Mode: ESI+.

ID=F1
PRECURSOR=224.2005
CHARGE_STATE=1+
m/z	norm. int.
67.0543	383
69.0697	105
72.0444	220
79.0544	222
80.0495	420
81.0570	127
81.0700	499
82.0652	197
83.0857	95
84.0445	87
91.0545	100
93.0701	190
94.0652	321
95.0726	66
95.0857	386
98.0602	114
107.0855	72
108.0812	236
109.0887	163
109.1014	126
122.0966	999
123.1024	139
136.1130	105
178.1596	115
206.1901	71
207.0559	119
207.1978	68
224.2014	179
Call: Likely formula C14H25NO ([M+H]+, ion C14H26NO+). Confidence 0.95. tR 27.0 min.
Peak assignments: 67.0543: C5H7+ loss of C9H19NO; 69.0697: C5H9+ loss of C9H17NO; 72.0444: C3H6NO+ loss of C11H20; 79.0544: C6H7+ loss of C8H19NO; 80.0495: C5H6N+ loss of C9H20O; 81.0700: C6H9+ loss of C8H17NO; 82.0652: C5H8N+ loss of C9H18O; 83.0857: C6H11+ loss of C8H15NO; 84.0445: C4H6NO+ loss of C10H20; 91.0545: C7H7+ loss of C7H19NO; 93.0701: C7H9+ loss of C7H17NO; 94.0652: C6H8N+ loss of C8H18O; 95.0857: C7H11+ loss of C7H15NO; 98.0602: C5H8NO+ loss of C9H18; 107.0855: C8H11+ loss of C6H15NO; 108.0812: C7H10N+ loss of C7H16O; 109.1014: C8H13+ loss of C6H13NO; 122.0966: C8H12N+ loss of C6H14O; 136.1130: C9H14N+ loss of C5H12O; 178.1596: C12H20N+ loss of C2H6O; 206.1901: C14H24N+ loss of H2O; 224.2014: C14H26NO+ precursor

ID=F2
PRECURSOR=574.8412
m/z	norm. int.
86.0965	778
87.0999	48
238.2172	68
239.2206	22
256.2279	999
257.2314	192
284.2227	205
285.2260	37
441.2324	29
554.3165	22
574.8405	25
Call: Unknown. tR 27.0 min.

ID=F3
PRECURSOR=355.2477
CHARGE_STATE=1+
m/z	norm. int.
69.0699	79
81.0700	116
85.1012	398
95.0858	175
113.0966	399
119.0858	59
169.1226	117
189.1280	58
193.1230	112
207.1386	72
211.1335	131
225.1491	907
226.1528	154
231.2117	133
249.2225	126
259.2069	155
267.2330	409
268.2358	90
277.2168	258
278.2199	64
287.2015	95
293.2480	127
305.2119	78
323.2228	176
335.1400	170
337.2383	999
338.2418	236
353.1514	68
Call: Ion formula C20H35O5+; adduct and structure open. Confidence 1.00. tR 26.4 min.
Peak assignments: 69.0699: C5H9+; 81.0700: C6H9+; 85.1012: C6H13+; 95.0858: C7H11+; 113.0966: C7H13O+; 119.0858: C9H11+; 169.1226: C10H17O2+ loss of C10H18O3; 189.1280: C13H17O+ loss of C7H18O4; 193.1230: C12H17O2+ loss of C8H18O3; 207.1386: C13H19O2+ loss of C7H16O3; 211.1335: C12H19O3+ loss of C8H16O2; 225.1491: C13H21O3+ loss of C7H14O2; 231.2117: C17H27+ loss of C3H8O5; 249.2225: C17H29O+ loss of C3H6O4; 259.2069: C18H27O+ loss of C2H8O4; 267.2330: C17H31O2+ loss of C3H4O3; 277.2168: C18H29O2+ loss of C2H6O3; 287.2015: C19H27O2+ loss of CH8O3; 293.2480: C19H33O2+ loss of CH2O3; 305.2119: C19H29O3+ loss of CH6O2; 323.2228: C19H31O4+ loss of CH4O; 337.2383: C20H33O4+ loss of H2O

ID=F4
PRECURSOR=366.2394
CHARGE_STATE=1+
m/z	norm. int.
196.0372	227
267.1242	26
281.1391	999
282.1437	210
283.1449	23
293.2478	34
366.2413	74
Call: Likely formula C22H33NO2 ([M+Na]+, ion C22H33NNaO2+). Another ion of the same compound would help confirm this. Confidence 0.91. tR 27.6 min.
Peak assignments: 196.0372: C10H7NNaO2+ loss of C12H26; 281.1391: C16H20NNaO2+•; 366.2413: C22H33NNaO2+ precursor

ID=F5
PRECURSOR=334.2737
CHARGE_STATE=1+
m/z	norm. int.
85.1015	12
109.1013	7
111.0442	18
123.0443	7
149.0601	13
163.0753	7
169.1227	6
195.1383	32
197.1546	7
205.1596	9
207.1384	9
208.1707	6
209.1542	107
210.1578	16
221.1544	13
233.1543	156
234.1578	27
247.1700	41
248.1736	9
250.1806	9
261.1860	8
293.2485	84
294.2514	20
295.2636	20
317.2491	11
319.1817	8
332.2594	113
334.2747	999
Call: Ion formula C21H36NO2+; adduct and structure open. Confidence 0.99. tR 26.5 min.
Peak assignments: 85.1015: C6H13+; 109.1013: C8H13+; 111.0442: C6H7O2+; 123.0443: C7H7O2+; 149.0601: C9H9O2+ loss of C12H27N; 163.0753: C10H11O2+ loss of C11H25N; 195.1383: C12H19O2+ loss of C9H17N; 197.1546: C12H21O2+ loss of C9H15N; 205.1596: C14H21O+ loss of C7H15NO; 207.1384: C13H19O2+ loss of C8H17N; 209.1542: C13H21O2+ loss of C8H15N; 221.1544: C14H21O2+ loss of C7H15N; 233.1543: C15H21O2+ loss of C6H15N; 247.1700: C16H23O2+ loss of C5H13N; 250.1806: C15H24NO2+ loss of C6H12; 261.1860: C17H25O2+ loss of C4H11N; 293.2485: C19H33O2+ loss of C2H3N; 295.2636: C19H35O2+ loss of C2HN; 317.2491: C21H33O2+ loss of NH3; 334.2747: C21H36NO2+ precursor

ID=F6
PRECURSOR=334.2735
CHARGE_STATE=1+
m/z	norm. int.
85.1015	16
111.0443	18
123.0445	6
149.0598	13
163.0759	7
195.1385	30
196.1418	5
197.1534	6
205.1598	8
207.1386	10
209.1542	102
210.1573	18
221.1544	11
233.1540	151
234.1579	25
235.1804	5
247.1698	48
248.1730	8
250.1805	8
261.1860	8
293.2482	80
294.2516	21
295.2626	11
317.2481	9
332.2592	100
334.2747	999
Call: Ion formula C21H36NO2+; adduct and structure open. Confidence 0.99. tR 26.5 min.
Peak assignments: 85.1015: C6H13+; 111.0443: C6H7O2+; 123.0445: C7H7O2+; 149.0598: C9H9O2+ loss of C12H27N; 163.0759: C10H11O2+ loss of C11H25N; 195.1385: C12H19O2+ loss of C9H17N; 197.1534: C12H21O2+ loss of C9H15N; 205.1598: C14H21O+ loss of C7H15NO; 207.1386: C13H19O2+ loss of C8H17N; 209.1542: C13H21O2+ loss of C8H15N; 221.1544: C14H21O2+ loss of C7H15N; 233.1540: C15H21O2+ loss of C6H15N; 247.1698: C16H23O2+ loss of C5H13N; 250.1805: C15H24NO2+ loss of C6H12; 261.1860: C17H25O2+ loss of C4H11N; 293.2482: C19H33O2+ loss of C2H3N; 317.2481: C21H33O2+ loss of NH3; 334.2747: C21H36NO2+ precursor

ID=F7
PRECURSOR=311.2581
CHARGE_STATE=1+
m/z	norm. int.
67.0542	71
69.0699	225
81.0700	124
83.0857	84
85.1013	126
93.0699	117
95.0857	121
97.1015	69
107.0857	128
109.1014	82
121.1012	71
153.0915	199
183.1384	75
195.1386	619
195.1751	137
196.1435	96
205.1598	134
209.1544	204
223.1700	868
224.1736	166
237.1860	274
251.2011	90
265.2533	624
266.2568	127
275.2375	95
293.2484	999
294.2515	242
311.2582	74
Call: Ion formula C19H35O3+; adduct and structure open. Confidence 1.00. tR 26.4 min.
Peak assignments: 67.0542: C5H7+; 69.0699: C5H9+; 81.0700: C6H9+; 83.0857: C6H11+; 85.1013: C6H13+; 93.0699: C7H9+; 95.0857: C7H11+; 97.1015: C7H13+; 107.0857: C8H11+; 109.1014: C8H13+; 121.1012: C9H13+ loss of C10H22O3; 153.0915: C9H13O2+ loss of C10H22O; 183.1384: C11H19O2+ loss of C8H16O; 195.1386: C12H19O2+ loss of C7H16O; 195.1751: C13H23O+ loss of C6H12O2; 209.1544: C13H21O2+ loss of C6H14O; 223.1700: C14H23O2+ loss of C5H12O; 237.1860: C15H25O2+ loss of C4H10O; 251.2011: C16H27O2+ loss of C3H8O; 265.2533: C18H33O+ loss of CH2O2; 275.2375: C19H31O+ loss of 2 H2O; 293.2484: C19H33O2+ loss of H2O; 311.2582: C19H35O3+ precursor

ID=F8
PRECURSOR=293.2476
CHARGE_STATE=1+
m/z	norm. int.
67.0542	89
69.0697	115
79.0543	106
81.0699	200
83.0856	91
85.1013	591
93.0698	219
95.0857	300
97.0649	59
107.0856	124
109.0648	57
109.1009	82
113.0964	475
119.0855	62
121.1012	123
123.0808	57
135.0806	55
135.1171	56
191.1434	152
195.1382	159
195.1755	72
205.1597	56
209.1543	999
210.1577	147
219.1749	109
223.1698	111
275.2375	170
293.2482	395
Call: Ion formula C19H33O2+; adduct and structure open. Confidence 1.00. tR 27.2 min.
Peak assignments: 67.0542: C5H7+; 69.0697: C5H9+; 79.0543: C6H7+; 81.0699: C6H9+; 83.0856: C6H11+; 85.1013: C6H13+; 93.0698: C7H9+; 95.0857: C7H11+ loss of C12H22O2; 97.0649: C6H9O+ loss of C13H24O; 107.0856: C8H11+ loss of C11H22O2; 109.0648: C7H9O+ loss of C12H24O; 109.1009: C8H13+ loss of C11H20O2; 113.0964: C7H13O+ loss of C12H20O; 119.0855: C9H11+ loss of C10H22O2; 121.1012: C9H13+ loss of C10H20O2; 123.0808: C8H11O+ loss of C11H22O; 135.0806: C9H11O+ loss of C10H22O; 135.1171: C10H15+ loss of C9H18O2; 191.1434: C13H19O+ loss of C6H14O; 195.1382: C12H19O2+ loss of C7H14; 195.1755: C13H23O+ loss of C6H10O; 205.1597: C14H21O+ loss of C5H12O; 209.1543: C13H21O2+ loss of C6H12; 219.1749: C15H23O+ loss of C4H10O; 223.1698: C14H23O2+ loss of C5H10; 275.2375: C19H31O+ loss of H2O; 293.2482: C19H33O2+ precursor

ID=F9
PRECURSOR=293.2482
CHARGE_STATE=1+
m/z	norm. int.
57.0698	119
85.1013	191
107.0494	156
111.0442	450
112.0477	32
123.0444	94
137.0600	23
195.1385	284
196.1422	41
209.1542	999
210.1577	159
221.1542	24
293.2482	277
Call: Ion formula C19H33O2+; adduct and structure open. Confidence 1.00. tR 26.6 min.
Peak assignments: 57.0698: C4H9+; 85.1013: C6H13+; 107.0494: C7H7O+ loss of C12H26O; 111.0442: C6H7O2+ loss of C13H26; 123.0444: C7H7O2+ loss of C12H26; 195.1385: C12H19O2+ loss of C7H14; 209.1542: C13H21O2+ loss of C6H12; 293.2482: C19H33O2+ precursor

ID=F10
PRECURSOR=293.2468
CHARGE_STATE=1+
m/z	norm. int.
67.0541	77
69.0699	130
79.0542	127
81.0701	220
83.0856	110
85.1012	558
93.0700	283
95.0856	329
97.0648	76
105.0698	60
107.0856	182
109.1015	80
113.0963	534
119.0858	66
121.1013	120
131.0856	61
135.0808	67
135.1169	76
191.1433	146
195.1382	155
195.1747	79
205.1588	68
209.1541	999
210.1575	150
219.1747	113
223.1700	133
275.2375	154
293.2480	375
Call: Ion formula C19H33O2+; adduct and structure open. Confidence 1.00. tR 27.1 min.
Peak assignments: 67.0541: C5H7+; 69.0699: C5H9+; 79.0542: C6H7+; 81.0701: C6H9+; 83.0856: C6H11+; 85.1012: C6H13+; 93.0700: C7H9+; 95.0856: C7H11+ loss of C12H22O2; 97.0648: C6H9O+ loss of C13H24O; 105.0698: C8H9+ loss of C11H24O2; 107.0856: C8H11+ loss of C11H22O2; 109.1015: C8H13+ loss of C11H20O2; 113.0963: C7H13O+ loss of C12H20O; 119.0858: C9H11+ loss of C10H22O2; 121.1013: C9H13+ loss of C10H20O2; 131.0856: C10H11+ loss of C9H22O2; 135.0808: C9H11O+ loss of C10H22O; 135.1169: C10H15+ loss of C9H18O2; 191.1433: C13H19O+ loss of C6H14O; 195.1382: C12H19O2+ loss of C7H14; 195.1747: C13H23O+ loss of C6H10O; 205.1588: C14H21O+ loss of C5H12O; 209.1541: C13H21O2+ loss of C6H12; 219.1747: C15H23O+ loss of C4H10O; 223.1700: C14H23O2+ loss of C5H10; 275.2375: C19H31O+ loss of H2O; 293.2480: C19H33O2+ precursor

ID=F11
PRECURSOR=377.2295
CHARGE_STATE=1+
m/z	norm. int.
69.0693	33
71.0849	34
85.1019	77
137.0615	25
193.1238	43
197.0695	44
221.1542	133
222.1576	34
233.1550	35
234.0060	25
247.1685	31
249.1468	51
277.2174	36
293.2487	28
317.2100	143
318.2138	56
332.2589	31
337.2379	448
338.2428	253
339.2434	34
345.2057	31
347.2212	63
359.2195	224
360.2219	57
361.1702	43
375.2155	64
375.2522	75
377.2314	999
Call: Likely formula C20H34O5 ([M+Na]+, ion C20H34NaO5+). Confidence 0.95. tR 26.4 min.
Peak assignments: 69.0693: C5H9+; 71.0849: C5H11+; 85.1019: C6H13+; 221.1542: C14H21O2+ loss of C6H13NaO3; 233.1550: C15H21O2+ loss of C5H13NaO3; 249.1468: C13H22NaO3+ loss of C7H12O2; 277.2174: C18H29O2+ loss of C2H5NaO3; 293.2487: C19H33O2+ loss of CHNaO3; 317.2100: C18H30NaO3+ loss of C2H4O2; 337.2379: C20H33O4+ loss of HNaO; 345.2057: C19H30NaO4+ loss of CH4O; 347.2212: C19H32NaO4+ loss of CH2O; 359.2195: C20H32NaO4+ loss of H2O; 377.2314: C20H34NaO5+ precursor

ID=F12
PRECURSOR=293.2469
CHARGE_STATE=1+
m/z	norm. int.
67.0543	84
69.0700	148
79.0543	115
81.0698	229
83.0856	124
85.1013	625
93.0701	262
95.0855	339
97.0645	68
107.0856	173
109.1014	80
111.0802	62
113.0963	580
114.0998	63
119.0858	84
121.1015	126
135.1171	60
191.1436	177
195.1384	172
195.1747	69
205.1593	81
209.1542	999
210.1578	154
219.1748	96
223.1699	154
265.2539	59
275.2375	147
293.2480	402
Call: Ion formula C19H33O2+; adduct and structure open. Confidence 1.00. tR 27.2 min.
Peak assignments: 67.0543: C5H7+; 69.0700: C5H9+; 79.0543: C6H7+; 81.0698: C6H9+; 83.0856: C6H11+; 85.1013: C6H13+; 93.0701: C7H9+; 95.0855: C7H11+ loss of C12H22O2; 97.0645: C6H9O+ loss of C13H24O; 107.0856: C8H11+ loss of C11H22O2; 109.1014: C8H13+ loss of C11H20O2; 111.0802: C7H11O+ loss of C12H22O; 113.0963: C7H13O+ loss of C12H20O; 119.0858: C9H11+ loss of C10H22O2; 121.1015: C9H13+ loss of C10H20O2; 135.1171: C10H15+ loss of C9H18O2; 191.1436: C13H19O+ loss of C6H14O; 195.1384: C12H19O2+ loss of C7H14; 195.1747: C13H23O+ loss of C6H10O; 205.1593: C14H21O+ loss of C5H12O; 209.1542: C13H21O2+ loss of C6H12; 219.1748: C15H23O+ loss of C4H10O; 223.1699: C14H23O2+ loss of C5H10; 265.2539: C18H33O+ loss of CO; 275.2375: C19H31O+ loss of H2O; 293.2480: C19H33O2+ precursor

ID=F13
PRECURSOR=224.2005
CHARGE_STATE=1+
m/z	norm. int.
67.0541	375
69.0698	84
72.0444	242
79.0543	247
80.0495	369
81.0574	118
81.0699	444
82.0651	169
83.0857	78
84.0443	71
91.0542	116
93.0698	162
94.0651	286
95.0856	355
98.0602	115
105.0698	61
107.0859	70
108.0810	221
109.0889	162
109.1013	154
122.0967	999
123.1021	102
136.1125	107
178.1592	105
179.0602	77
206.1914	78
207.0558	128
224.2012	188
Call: Likely formula C14H25NO ([M+H]+, ion C14H26NO+). Confidence 0.95. tR 27.0 min.
Peak assignments: 67.0541: C5H7+ loss of C9H19NO; 69.0698: C5H9+ loss of C9H17NO; 72.0444: C3H6NO+ loss of C11H20; 79.0543: C6H7+ loss of C8H19NO; 80.0495: C5H6N+ loss of C9H20O; 81.0699: C6H9+ loss of C8H17NO; 82.0651: C5H8N+ loss of C9H18O; 83.0857: C6H11+ loss of C8H15NO; 84.0443: C4H6NO+ loss of C10H20; 91.0542: C7H7+ loss of C7H19NO; 93.0698: C7H9+ loss of C7H17NO; 94.0651: C6H8N+ loss of C8H18O; 95.0856: C7H11+ loss of C7H15NO; 98.0602: C5H8NO+ loss of C9H18; 105.0698: C8H9+ loss of C6H17NO; 107.0859: C8H11+ loss of C6H15NO; 108.0810: C7H10N+ loss of C7H16O; 109.1013: C8H13+ loss of C6H13NO; 122.0967: C8H12N+ loss of C6H14O; 136.1125: C9H14N+ loss of C5H12O; 178.1592: C12H20N+ loss of C2H6O; 206.1914: C14H24N+ loss of H2O; 224.2012: C14H26NO+ precursor

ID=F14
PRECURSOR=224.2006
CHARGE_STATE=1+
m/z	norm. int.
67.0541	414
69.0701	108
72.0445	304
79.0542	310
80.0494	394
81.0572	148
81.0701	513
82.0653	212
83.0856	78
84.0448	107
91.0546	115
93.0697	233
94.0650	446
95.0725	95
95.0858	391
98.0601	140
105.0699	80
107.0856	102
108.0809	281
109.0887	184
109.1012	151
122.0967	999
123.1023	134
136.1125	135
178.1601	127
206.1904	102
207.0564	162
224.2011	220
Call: Likely formula C14H25NO ([M+H]+, ion C14H26NO+). Confidence 0.95. tR 27.0 min.
Peak assignments: 67.0541: C5H7+ loss of C9H19NO; 69.0701: C5H9+ loss of C9H17NO; 72.0445: C3H6NO+ loss of C11H20; 79.0542: C6H7+ loss of C8H19NO; 80.0494: C5H6N+ loss of C9H20O; 81.0701: C6H9+ loss of C8H17NO; 82.0653: C5H8N+ loss of C9H18O; 83.0856: C6H11+ loss of C8H15NO; 84.0448: C4H6NO+ loss of C10H20; 91.0546: C7H7+ loss of C7H19NO; 93.0697: C7H9+ loss of C7H17NO; 94.0650: C6H8N+ loss of C8H18O; 95.0858: C7H11+ loss of C7H15NO; 98.0601: C5H8NO+ loss of C9H18; 105.0699: C8H9+ loss of C6H17NO; 107.0856: C8H11+ loss of C6H15NO; 108.0809: C7H10N+ loss of C7H16O; 109.1012: C8H13+ loss of C6H13NO; 122.0967: C8H12N+ loss of C6H14O; 136.1125: C9H14N+ loss of C5H12O; 178.1601: C12H20N+ loss of C2H6O; 206.1904: C14H24N+ loss of H2O; 224.2011: C14H26NO+ precursor

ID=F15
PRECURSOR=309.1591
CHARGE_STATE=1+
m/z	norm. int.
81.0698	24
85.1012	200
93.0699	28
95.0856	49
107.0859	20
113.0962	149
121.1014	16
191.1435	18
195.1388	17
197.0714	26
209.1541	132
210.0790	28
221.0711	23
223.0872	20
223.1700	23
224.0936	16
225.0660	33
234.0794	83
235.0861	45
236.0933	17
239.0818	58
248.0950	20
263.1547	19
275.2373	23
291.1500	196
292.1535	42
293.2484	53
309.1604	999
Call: Likely formula C19H20N2O2 ([M+H]+, ion C19H21N2O2+). Confidence 0.78. tR 27.2 min.
Peak assignments: 81.0698: C6H9+; 85.1012: C6H13+; 93.0699: C7H9+; 95.0856: C7H11+; 107.0859: C8H11+; 113.0962: C7H13O+ loss of C12H8N2O; 121.1014: C9H13+ loss of C10H8N2O2; 197.0714: C12H9N2O+ loss of C7H12O; 210.0790: C13H10N2O+•; 221.0711: C14H9N2O+ loss of C5H12O; 223.0872: C14H11N2O+ loss of C5H10O; 225.0660: C13H9N2O2+ loss of C6H12; 234.0794: C15H10N2O+•; 235.0861: C15H11N2O+ loss of C4H10O; 239.0818: C14H11N2O2+ loss of C5H10; 263.1547: C18H19N2+ loss of CH2O2; 291.1500: C19H19N2O+ loss of H2O; 309.1604: C19H21N2O2+ precursor

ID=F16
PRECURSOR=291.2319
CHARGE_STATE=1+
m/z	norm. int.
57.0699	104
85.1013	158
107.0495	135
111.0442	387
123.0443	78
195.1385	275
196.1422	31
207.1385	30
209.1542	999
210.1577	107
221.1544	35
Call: Ion formula C19H31O2+; adduct and structure open. Confidence 0.99. tR 26.7 min.
Peak assignments: 57.0699: C4H9+; 85.1013: C6H13+; 107.0495: C7H7O+ loss of C12H24O; 111.0442: C6H7O2+ loss of C13H24; 123.0443: C7H7O2+ loss of C12H24; 195.1385: C12H19O2+ loss of C7H12; 209.1542: C13H21O2+ loss of C6H10

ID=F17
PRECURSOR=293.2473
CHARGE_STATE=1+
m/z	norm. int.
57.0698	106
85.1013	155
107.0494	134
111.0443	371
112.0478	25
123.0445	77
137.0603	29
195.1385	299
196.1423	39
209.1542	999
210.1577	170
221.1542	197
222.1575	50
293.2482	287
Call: Ion formula C19H33O2+; adduct and structure open. Class: Phenols. Confidence 1.00. tR 26.4 min.
Peak assignments: 57.0698: C4H9+; 85.1013: C6H13+; 107.0494: C7H7O+ loss of C12H26O; 111.0443: C6H7O2+ loss of C13H26; 123.0445: C7H7O2+ loss of C12H26; 195.1385: C12H19O2+ loss of C7H14; 209.1542: C13H21O2+ loss of C6H12; 221.1542: C14H21O2+ loss of C5H12; 293.2482: C19H33O2+ precursor

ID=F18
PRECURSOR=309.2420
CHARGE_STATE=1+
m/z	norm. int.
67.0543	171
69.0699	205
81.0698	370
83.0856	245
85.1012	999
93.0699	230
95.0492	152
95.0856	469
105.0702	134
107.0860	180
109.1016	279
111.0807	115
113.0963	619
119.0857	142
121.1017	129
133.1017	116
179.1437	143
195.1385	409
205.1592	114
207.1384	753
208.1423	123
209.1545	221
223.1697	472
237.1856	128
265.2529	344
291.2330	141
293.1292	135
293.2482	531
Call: Ion formula C19H33O3+; adduct and structure open. Confidence 1.00. tR 26.7 min.
Peak assignments: 67.0543: C5H7+; 69.0699: C5H9+; 81.0698: C6H9+; 83.0856: C6H11+; 85.1012: C6H13+; 93.0699: C7H9+; 95.0492: C6H7O+; 95.0856: C7H11+; 105.0702: C8H9+; 107.0860: C8H11+; 109.1016: C8H13+; 111.0807: C7H11O+ loss of C12H22O2; 113.0963: C7H13O+ loss of C12H20O2; 119.0857: C9H11+ loss of C10H22O3; 121.1017: C9H13+ loss of C10H20O3; 133.1017: C10H13+ loss of C9H20O3; 179.1437: C12H19O+ loss of C7H14O2; 195.1385: C12H19O2+ loss of C7H14O; 205.1592: C14H21O+ loss of C5H12O2; 207.1384: C13H19O2+ loss of C6H14O; 209.1545: C13H21O2+ loss of C6H12O; 223.1697: C14H23O2+ loss of C5H10O; 237.1856: C15H25O2+ loss of C4H8O; 265.2529: C18H33O+ loss of CO2; 291.2330: C19H31O2+ loss of H2O

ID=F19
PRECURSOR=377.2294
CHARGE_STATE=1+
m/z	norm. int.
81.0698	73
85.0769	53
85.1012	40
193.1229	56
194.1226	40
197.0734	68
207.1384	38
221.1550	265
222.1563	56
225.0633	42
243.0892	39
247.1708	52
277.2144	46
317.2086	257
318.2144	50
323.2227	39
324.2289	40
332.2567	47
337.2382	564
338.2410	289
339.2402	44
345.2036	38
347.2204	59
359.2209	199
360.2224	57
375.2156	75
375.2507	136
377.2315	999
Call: Likely formula C20H34O5 ([M+Na]+, ion C20H34NaO5+). Confidence 0.95. tR 26.3 min.
Peak assignments: 81.0698: C6H9+; 85.1012: C6H13+; 193.1229: C12H17O2+ loss of C8H17NaO3; 207.1384: C13H19O2+ loss of C7H15NaO3; 221.1550: C14H21O2+ loss of C6H13NaO3; 247.1708: C16H23O2+ loss of C4H11NaO3; 277.2144: C16H30NaO2+ loss of C4H4O3; 317.2086: C18H30NaO3+ loss of C2H4O2; 323.2227: C19H31O4+ loss of CH3NaO; 337.2382: C20H33O4+ loss of HNaO; 345.2036: C19H30NaO4+ loss of CH4O; 347.2204: C19H32NaO4+ loss of CH2O; 359.2209: C20H32NaO4+ loss of H2O; 377.2315: C20H34NaO5+ precursor

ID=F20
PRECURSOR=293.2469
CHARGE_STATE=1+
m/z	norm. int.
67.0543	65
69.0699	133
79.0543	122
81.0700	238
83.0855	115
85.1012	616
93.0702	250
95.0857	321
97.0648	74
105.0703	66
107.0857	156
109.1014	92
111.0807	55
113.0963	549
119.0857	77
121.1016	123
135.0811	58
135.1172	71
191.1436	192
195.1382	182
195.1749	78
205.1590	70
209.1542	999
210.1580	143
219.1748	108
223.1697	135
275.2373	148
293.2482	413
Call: Ion formula C19H33O2+; adduct and structure open. Confidence 1.00. tR 27.2 min.
Peak assignments: 67.0543: C5H7+; 69.0699: C5H9+; 79.0543: C6H7+; 81.0700: C6H9+; 83.0855: C6H11+; 85.1012: C6H13+; 93.0702: C7H9+; 95.0857: C7H11+ loss of C12H22O2; 97.0648: C6H9O+ loss of C13H24O; 105.0703: C8H9+ loss of C11H24O2; 107.0857: C8H11+ loss of C11H22O2; 109.1014: C8H13+ loss of C11H20O2; 111.0807: C7H11O+ loss of C12H22O; 113.0963: C7H13O+ loss of C12H20O; 119.0857: C9H11+ loss of C10H22O2; 121.1016: C9H13+ loss of C10H20O2; 135.0811: C9H11O+ loss of C10H22O; 135.1172: C10H15+ loss of C9H18O2; 191.1436: C13H19O+ loss of C6H14O; 195.1382: C12H19O2+ loss of C7H14; 195.1749: C13H23O+ loss of C6H10O; 205.1590: C14H21O+ loss of C5H12O; 209.1542: C13H21O2+ loss of C6H12; 219.1748: C15H23O+ loss of C4H10O; 223.1697: C14H23O2+ loss of C5H10; 275.2373: C19H31O+ loss of H2O; 293.2482: C19H33O2+ precursor

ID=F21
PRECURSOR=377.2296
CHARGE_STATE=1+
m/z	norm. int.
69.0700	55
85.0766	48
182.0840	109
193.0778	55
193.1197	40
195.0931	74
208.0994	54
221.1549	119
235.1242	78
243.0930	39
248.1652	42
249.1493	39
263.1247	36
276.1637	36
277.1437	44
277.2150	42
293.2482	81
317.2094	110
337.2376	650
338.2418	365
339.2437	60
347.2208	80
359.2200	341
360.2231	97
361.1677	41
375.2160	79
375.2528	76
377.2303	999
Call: Likely formula C20H34O5 ([M+Na]+, ion C20H34NaO5+). Confidence 0.93. tR 26.4 min.
Peak assignments: 69.0700: C5H9+; 193.1197: C10H18NaO2+ loss of C10H16O3; 221.1549: C14H21O2+ loss of C6H13NaO3; 249.1493: C15H21O3+ loss of C5H13NaO2; 277.2150: C16H30NaO2+ loss of C4H4O3; 293.2482: C19H33O2+ loss of CHNaO3; 317.2094: C18H30NaO3+ loss of C2H4O2; 337.2376: C20H33O4+ loss of HNaO; 347.2208: C19H32NaO4+ loss of CH2O; 359.2200: C20H32NaO4+ loss of H2O; 377.2303: C20H34NaO5+ precursor

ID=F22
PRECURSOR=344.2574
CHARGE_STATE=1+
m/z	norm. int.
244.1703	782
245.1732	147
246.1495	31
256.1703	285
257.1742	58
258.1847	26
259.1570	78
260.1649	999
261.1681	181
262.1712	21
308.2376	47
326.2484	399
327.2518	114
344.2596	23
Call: Likely formula C22H33NO2 ([M+H]+, ion C22H34NO2+). Confidence 0.98. tR 27.6 min.
Peak assignments: 244.1703: C16H22NO+ loss of C6H12O; 256.1703: C17H22NO+ loss of C5H12O; 260.1649: C16H22NO2+ loss of C6H12; 308.2376: C22H30N+ loss of 2 H2O; 326.2484: C22H32NO+ loss of H2O; 344.2596: C22H34NO2+ precursor

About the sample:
Organism: Pseudomonas aurantiaca
MS platform: maXis
Study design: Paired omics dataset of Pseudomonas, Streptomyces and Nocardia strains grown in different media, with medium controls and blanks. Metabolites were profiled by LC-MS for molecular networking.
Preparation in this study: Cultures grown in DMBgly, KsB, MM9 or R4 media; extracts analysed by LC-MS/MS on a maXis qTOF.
This injection: strain: PB-St2; medium: KsB
Project: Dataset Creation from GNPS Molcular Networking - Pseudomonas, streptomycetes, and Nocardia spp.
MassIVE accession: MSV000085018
